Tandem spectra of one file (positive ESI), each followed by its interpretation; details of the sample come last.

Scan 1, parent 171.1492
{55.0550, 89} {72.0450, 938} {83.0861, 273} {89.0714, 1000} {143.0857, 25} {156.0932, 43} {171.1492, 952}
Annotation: Ion C9H19N2O+, likely [M+H]+ of C9H18N2O; structure open. RT 372 s.
Structure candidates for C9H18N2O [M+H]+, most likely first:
  3-Cyclohexyl-1,1-dimethylurea, CN(C)C(=O)NC1CCCCC1: 28%
  something else: 72%
Peak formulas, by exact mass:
  171.1492 precursor
  89.0714 C3H9N2O+ (C6H10 lost)
  83.0861 C6H11+ (C3H8N2O lost)
  72.0450 C3H6NO+ (C6H13N lost)
  55.0550 C4H7+

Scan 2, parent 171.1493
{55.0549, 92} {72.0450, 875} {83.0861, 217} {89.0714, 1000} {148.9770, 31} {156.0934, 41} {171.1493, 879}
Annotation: Ion C9H19N2O+, likely [M+H]+ of C9H18N2O; structure open. RT 384 s.
Structure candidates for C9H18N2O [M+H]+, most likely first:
  3-Cyclohexyl-1,1-dimethylurea, CN(C)C(=O)NC1CCCCC1: 28%
  something else: 72%
Peak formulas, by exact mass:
  171.1493 precursor
  89.0714 C3H9N2O+ (C6H10 lost)
  83.0861 C6H11+ (C3H8N2O lost)
  72.0450 C3H6NO+ (C6H13N lost)
  55.0549 C4H7+

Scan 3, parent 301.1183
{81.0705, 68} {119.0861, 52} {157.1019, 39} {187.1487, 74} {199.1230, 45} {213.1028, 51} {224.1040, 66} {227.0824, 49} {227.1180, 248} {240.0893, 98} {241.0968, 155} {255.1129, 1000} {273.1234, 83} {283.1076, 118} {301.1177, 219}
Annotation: Composition C16H17N2O4+; not identified further. RT 388 s.
Peak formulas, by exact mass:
  301.1177 precursor
  283.1076 C16H15N2O3+ (H2O lost)
  273.1234 C15H17N2O3+ (CO lost)
  255.1129 C15H15N2O2+ (CH2O2 lost)
  241.0968 C14H13N2O2+ (C2H4O2 lost)
  227.1180 C14H15N2O+ (C2H2O3 lost)
  227.0824 C13H11N2O2+ (C3H6O2 lost)
  213.1028 C13H13N2O+ (C3H4O3 lost)
  199.1230 C13H15N2+
  119.0861 C9H11+
  81.0705 C6H9+

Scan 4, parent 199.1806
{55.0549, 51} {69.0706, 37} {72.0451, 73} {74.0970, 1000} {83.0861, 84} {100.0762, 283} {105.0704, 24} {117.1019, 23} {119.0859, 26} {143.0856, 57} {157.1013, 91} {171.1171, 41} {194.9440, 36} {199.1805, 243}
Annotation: Ion C11H23N2O+, likely [M+H]+ of C11H22N2O; structure open. Likely class: Organic carbonic acids and derivatives. RT 376 s.
Structure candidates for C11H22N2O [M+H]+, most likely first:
  3-cyclohexyl-1,1-diethylurea, CCN(CC)C(=O)NC1CCCCC1: 20%
  something else: 80%
Peak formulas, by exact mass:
  199.1805 precursor
  100.0762 C5H10NO+ (C6H13N lost)
  83.0861 C6H11+
  74.0970 C4H12N+
  72.0451 C3H6NO+
  55.0549 C4H7+

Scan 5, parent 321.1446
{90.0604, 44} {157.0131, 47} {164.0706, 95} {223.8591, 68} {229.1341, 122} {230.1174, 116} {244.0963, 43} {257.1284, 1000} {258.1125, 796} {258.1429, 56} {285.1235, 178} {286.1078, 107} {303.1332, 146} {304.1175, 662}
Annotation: Composition C16H21N2O5+; not identified further. RT 382 s.
Peak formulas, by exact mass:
  286.1078 C16H16NO4+ (H2O + NH3 lost)
  285.1235 C16H17N2O3+ (2 H2O lost)
  258.1125 C15H16NO3+ (CH5NO2 lost)
  257.1284 C15H17N2O2+ (CH2O2 + H2O lost)
  230.1174 C14H16NO2+ (C2H5NO3 lost)
  229.1341 C14H17N2O+ (C2H4O4 lost)
  164.0706 C9H10NO2+
  157.0131 C6H5O5+

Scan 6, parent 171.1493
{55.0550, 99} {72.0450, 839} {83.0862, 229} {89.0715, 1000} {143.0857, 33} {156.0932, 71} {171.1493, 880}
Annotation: Ion C9H19N2O+, likely [M+H]+ of C9H18N2O; structure open. RT 378 s.
Structure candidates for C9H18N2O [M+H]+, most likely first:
  3-Cyclohexyl-1,1-dimethylurea, CN(C)C(=O)NC1CCCCC1: 28%
  something else: 72%
Peak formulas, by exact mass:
  171.1493 precursor
  89.0715 C3H9N2O+ (C6H10 lost)
  83.0862 C6H11+ (C3H8N2O lost)
  72.0450 C3H6NO+ (C6H13N lost)
  55.0550 C4H7+

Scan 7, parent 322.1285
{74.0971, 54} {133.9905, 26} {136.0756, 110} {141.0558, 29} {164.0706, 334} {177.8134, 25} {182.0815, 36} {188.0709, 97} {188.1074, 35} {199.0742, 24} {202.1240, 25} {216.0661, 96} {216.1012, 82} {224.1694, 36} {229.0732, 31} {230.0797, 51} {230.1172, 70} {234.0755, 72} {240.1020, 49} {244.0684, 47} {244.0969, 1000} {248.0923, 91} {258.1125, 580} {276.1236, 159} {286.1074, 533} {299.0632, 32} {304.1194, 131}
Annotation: Ion C16H20NO6+, likely [M+H]+ of C16H19NO6; structure open. RT 401 s.
Peak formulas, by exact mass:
  304.1194 C16H18NO5+ (H2O lost)
  286.1074 C16H16NO4+ (2 H2O lost)
  276.1236 C15H18NO4+ (CH2O2 lost)
  258.1125 C15H16NO3+ (CH2O2 + H2O lost)
  248.0923 C13H14NO4+ (C3H6O2 lost)
  244.0969 C14H14NO3+ (C2H6O3 lost)
  240.1020 C15H14NO2+ (CH6O4 lost)
  230.1172 C14H16NO2+ (C2H4O4 lost)
  216.0661 C12H10NO3+
  188.0709 C11H10NO2+
  164.0706 C9H10NO2+
  136.0756 C8H10NO+
  74.0971 C4H12N+

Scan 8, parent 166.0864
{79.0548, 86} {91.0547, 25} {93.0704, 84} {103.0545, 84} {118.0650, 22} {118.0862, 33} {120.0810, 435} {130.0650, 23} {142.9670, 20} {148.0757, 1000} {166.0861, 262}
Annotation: Ion C9H12NO2+, likely [M+H]+ of C9H11NO2; structure open. RT 365 s.
Peak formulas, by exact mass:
  166.0861 precursor
  148.0757 C9H10NO+ (H2O lost)
  120.0810 C8H10N+ (CH2O2 lost)
  103.0545 C8H7+ (CH5NO2 lost)
  93.0704 C7H9+ (C2H3NO2 lost)
  79.0548 C6H7+ (C3H5NO2 lost)

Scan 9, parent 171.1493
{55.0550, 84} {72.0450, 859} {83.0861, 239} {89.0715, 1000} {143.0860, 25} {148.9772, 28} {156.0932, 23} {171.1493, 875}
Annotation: Ion C9H19N2O+, likely [M+H]+ of C9H18N2O; structure open. RT 366 s.
Structure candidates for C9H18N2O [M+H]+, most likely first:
  3-Cyclohexyl-1,1-dimethylurea, CN(C)C(=O)NC1CCCCC1: 28%
  something else: 72%
Peak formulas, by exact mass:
  171.1493 precursor
  89.0715 C3H9N2O+ (C6H10 lost)
  83.0861 C6H11+ (C3H8N2O lost)
  72.0450 C3H6NO+ (C6H13N lost)
  55.0550 C4H7+

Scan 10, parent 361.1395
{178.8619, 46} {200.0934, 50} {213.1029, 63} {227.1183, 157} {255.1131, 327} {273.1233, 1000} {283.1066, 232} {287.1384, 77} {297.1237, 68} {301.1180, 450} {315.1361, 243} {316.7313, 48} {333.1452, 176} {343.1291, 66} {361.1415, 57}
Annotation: Ion C18H21N2O6+, likely [M+H]+ of C18H20N2O6; structure open. RT 395 s.
Structure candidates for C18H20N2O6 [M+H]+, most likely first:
  CC1=C(CCC(=O)O)C(=Cc2[nH]c(C=O)c(C)c2CCC(=O)O)NC1=O (in silico): 9%
  Cc1c(-c2[nH]c(C=O)c(CCC(=O)O)c2C)[nH]c(C=O)c1CCC(=O)O (in silico): 3%
  Cc1c(C=O)[nH]c(-c2[nH]c(C=O)c(C)c2CCC(=O)O)c1CCC(=O)O (in silico): 3%
  something else: 85%
Peak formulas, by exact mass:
  361.1415 precursor
  343.1291 C18H19N2O5+ (H2O lost)
  333.1452 C17H21N2O5+ (CO lost)
  297.1237 C17H17N2O3+ (CH2O2 + H2O lost)
  283.1066 C13H17NO6+•
  273.1233 C15H17N2O3+ (C3H4O3 lost)
  255.1131 C15H15N2O2+
  227.1183 C14H15N2O+
  213.1029 C13H13N2O+

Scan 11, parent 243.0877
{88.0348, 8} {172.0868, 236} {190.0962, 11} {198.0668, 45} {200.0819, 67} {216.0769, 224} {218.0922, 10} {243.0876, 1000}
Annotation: Neutral formula C12H10N4O2 ([M+H]+); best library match lumichrome, SMILES c12nc(O)nc(O)c1nc1cc(C)c(C)cc1n2. (Pteridines and derivatives). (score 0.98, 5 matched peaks). RT 374 s.
Peak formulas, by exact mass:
  243.0876 precursor
  216.0769 C11H10N3O2+ (HCN lost)
  200.0819 C11H10N3O+ (HNCO lost)
  198.0668 C11H8N3O+ (CH3NO lost)
  172.0868 C10H10N3+ (C2HNO2 lost)

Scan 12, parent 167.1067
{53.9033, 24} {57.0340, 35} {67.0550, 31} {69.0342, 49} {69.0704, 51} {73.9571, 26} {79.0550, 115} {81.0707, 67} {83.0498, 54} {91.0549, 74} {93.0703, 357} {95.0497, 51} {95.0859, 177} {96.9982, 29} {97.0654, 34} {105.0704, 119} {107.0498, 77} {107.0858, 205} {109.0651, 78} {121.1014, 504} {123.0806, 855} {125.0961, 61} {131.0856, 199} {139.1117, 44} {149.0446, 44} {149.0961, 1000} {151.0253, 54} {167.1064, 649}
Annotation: Composition C10H15O2+; not identified further. RT 388 s.
Peak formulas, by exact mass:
  167.1064 precursor
  149.0961 C10H13O+ (H2O lost)
  139.1117 C9H15O+ (CO lost)
  131.0856 C10H11+ (2 H2O lost)
  125.0961 C8H13O+ (C2H2O lost)
  123.0806 C8H11O+ (C2H4O lost)
  121.1014 C9H13+ (CH2O2 lost)
  109.0651 C7H9O+ (C3H6O lost)
  107.0858 C8H11+ (C2H4O2 lost)
  107.0498 C7H7O+ (C3H8O lost)
  105.0704 C8H9+ (C2H6O2 lost)
  95.0859 C7H11+ (C3H4O2 lost)
  95.0497 C6H7O+ (C4H8O lost)
  93.0703 C7H9+ (C3H6O2 lost)
  91.0549 C7H7+ (C3H8O2 lost)
  83.0498 C5H7O+ (C5H8O lost)
  81.0707 C6H9+ (C4H6O2 lost)
  79.0550 C6H7+ (C4H8O2 lost)
  69.0704 C5H9+ (C5H6O2 lost)
  69.0342 C4H5O+ (C6H10O lost)

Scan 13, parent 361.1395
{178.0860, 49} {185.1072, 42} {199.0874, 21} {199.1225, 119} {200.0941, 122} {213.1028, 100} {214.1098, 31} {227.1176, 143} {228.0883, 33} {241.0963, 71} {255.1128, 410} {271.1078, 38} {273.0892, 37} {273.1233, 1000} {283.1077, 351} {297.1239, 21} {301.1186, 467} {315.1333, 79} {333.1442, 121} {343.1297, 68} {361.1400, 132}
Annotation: Ion C18H21N2O6+, likely [M+H]+ of C18H20N2O6; structure open. RT 384 s.
Structure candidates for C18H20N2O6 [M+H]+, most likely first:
  CC1=C(CCC(=O)O)C(=Cc2[nH]c(C=O)c(C)c2CCC(=O)O)NC1=O (in silico): 9%
  Cc1c(-c2[nH]c(C=O)c(CCC(=O)O)c2C)[nH]c(C=O)c1CCC(=O)O (in silico): 3%
  Cc1c(C=O)[nH]c(-c2[nH]c(C=O)c(C)c2CCC(=O)O)c1CCC(=O)O (in silico): 3%
  something else: 85%
Peak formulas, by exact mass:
  361.1400 precursor
  343.1297 C18H19N2O5+ (H2O lost)
  301.1186 C16H17N2O4+ (C2H4O2 lost)
  283.1077 C16H15N2O3+ (C2H6O3 lost)
  273.1233 C15H17N2O3+ (C3H4O3 lost)
  255.1128 C15H15N2O2+
  227.1176 C14H15N2O+
  213.1028 C13H13N2O+
  200.0941 C12H12N2O+•
  199.1225 C13H15N2+
  185.1072 C12H13N2+
  178.0860 C10H12NO2+

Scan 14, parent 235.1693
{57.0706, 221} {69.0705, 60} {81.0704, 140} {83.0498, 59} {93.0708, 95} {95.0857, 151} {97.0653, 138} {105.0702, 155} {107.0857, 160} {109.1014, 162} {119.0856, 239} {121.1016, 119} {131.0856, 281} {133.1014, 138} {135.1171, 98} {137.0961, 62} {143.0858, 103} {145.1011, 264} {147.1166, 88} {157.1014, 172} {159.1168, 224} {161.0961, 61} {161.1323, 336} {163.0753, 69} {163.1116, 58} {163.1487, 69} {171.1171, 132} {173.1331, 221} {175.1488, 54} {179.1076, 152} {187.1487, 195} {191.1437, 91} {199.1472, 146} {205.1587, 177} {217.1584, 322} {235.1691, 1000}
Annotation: Composition C15H23O2+; not identified further. RT 372 s.
Peak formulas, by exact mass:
  235.1691 precursor
  217.1584 C15H21O+ (H2O lost)
  205.1587 C14H21O+ (CH2O lost)
  191.1437 C13H19O+ (C2H4O lost)
  187.1487 C14H19+ (CH4O2 lost)
  179.1076 C11H15O2+ (C4H8 lost)
  175.1488 C13H19+ (C2H4O2 lost)
  173.1331 C13H17+ (C2H6O2 lost)
  171.1171 C13H15+ (C2H8O2 lost)
  163.1487 C12H19+ (C3H4O2 lost)
  163.1116 C11H15O+ (C4H8O lost)
  163.0753 C10H11O2+ (C5H12 lost)
  161.1323 C12H17+ (C3H6O2 lost)
  161.0961 C11H13O+ (C4H10O lost)
  159.1168 C12H15+ (C3H8O2 lost)
  157.1014 C12H13+ (C3H10O2 lost)
  147.1166 C11H15+ (C4H8O2 lost)
  145.1011 C11H13+ (C4H10O2 lost)
  137.0961 C9H13O+ (C6H10O lost)
  135.1171 C10H15+
  133.1014 C10H13+
  131.0856 C10H11+
  121.1016 C9H13+
  119.0856 C9H11+
  109.1014 C8H13+
  107.0857 C8H11+
  105.0702 C8H9+
  97.0653 C6H9O+
  95.0857 C7H11+
  93.0708 C7H9+
  83.0498 C5H7O+
  81.0704 C6H9+
  69.0705 C5H9+
  57.0706 C4H9+

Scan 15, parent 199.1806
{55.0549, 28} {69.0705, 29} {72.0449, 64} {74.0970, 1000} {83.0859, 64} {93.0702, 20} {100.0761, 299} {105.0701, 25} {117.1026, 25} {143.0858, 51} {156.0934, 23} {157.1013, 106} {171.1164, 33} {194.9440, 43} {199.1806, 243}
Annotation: Ion C11H23N2O+, likely [M+H]+ of C11H22N2O; structure open. Likely class: Organic carbonic acids and derivatives. RT 389 s.
Structure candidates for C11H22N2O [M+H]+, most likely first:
  3-cyclohexyl-1,1-diethylurea, CCN(CC)C(=O)NC1CCCCC1: 20%
  something else: 80%
Peak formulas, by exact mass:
  199.1806 precursor
  100.0761 C5H10NO+ (C6H13N lost)
  83.0859 C6H11+
  74.0970 C4H12N+
  72.0449 C3H6NO+

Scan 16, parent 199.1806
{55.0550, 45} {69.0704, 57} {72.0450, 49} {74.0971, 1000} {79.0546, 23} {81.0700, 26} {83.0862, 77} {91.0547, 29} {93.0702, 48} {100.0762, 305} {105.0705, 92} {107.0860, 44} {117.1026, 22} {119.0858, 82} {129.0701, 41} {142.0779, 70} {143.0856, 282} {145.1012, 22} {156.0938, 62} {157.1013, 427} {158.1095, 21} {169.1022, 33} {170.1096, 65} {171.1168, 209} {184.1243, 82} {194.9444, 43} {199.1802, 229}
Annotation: Ion C11H23N2O+, likely [M+H]+ of C11H22N2O; structure open. Likely class: Organic carbonic acids and derivatives. RT 395 s.
Structure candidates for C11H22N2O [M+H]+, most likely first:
  3-cyclohexyl-1,1-diethylurea, CCN(CC)C(=O)NC1CCCCC1: 26%
  something else: 74%
Peak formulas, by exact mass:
  199.1802 precursor
  107.0860 C8H11+ (C3H12N2O lost)
  105.0705 C8H9+ (C3H14N2O lost)
  100.0762 C5H10NO+ (C6H13N lost)
  93.0702 C7H9+
  83.0862 C6H11+
  74.0971 C4H12N+
  72.0450 C3H6NO+
  69.0704 C5H9+
  55.0550 C4H7+

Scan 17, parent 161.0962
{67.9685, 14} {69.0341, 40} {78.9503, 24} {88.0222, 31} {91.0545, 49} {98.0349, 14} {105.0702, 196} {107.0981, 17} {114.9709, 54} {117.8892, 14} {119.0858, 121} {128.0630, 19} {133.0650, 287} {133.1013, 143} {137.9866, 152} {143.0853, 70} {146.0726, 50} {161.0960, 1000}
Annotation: Composition C11H13O+; not identified further. RT 399 s.
Peak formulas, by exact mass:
  161.0960 precursor
  146.0726 C10H10O+•
  143.0853 C11H11+ (H2O lost)
  133.1013 C10H13+ (CO lost)
  133.0650 C9H9O+ (C2H4 lost)
  119.0858 C9H11+ (C2H2O lost)
  105.0702 C8H9+ (C3H4O lost)
  91.0545 C7H7+ (C4H6O lost)
  69.0341 C4H5O+ (C7H8 lost)

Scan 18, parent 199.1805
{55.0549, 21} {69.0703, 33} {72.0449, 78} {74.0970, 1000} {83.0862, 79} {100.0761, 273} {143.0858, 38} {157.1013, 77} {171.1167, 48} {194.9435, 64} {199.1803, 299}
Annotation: Ion C11H23N2O+, likely [M+H]+ of C11H22N2O; structure open. Likely class: Organic carbonic acids and derivatives. RT 370 s.
Structure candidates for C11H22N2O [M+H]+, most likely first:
  3-cyclohexyl-1,1-diethylurea, CCN(CC)C(=O)NC1CCCCC1: 20%
  something else: 80%
Peak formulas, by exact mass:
  199.1803 precursor
  100.0761 C5H10NO+ (C6H13N lost)
  83.0862 C6H11+
  74.0970 C4H12N+
  72.0449 C3H6NO+

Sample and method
Organism: Synechocystis sp. PCC 6803 substr. GT-T
MS platform: Q Exactive HF
Preparation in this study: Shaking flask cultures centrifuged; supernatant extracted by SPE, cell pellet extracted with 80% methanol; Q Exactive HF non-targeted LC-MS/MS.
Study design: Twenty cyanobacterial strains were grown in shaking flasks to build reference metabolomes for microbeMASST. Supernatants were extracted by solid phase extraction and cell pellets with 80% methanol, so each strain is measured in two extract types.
Sample metadata: material: culture supernatant; extract: solid phase extraction; setting: shaking flask culture
Project: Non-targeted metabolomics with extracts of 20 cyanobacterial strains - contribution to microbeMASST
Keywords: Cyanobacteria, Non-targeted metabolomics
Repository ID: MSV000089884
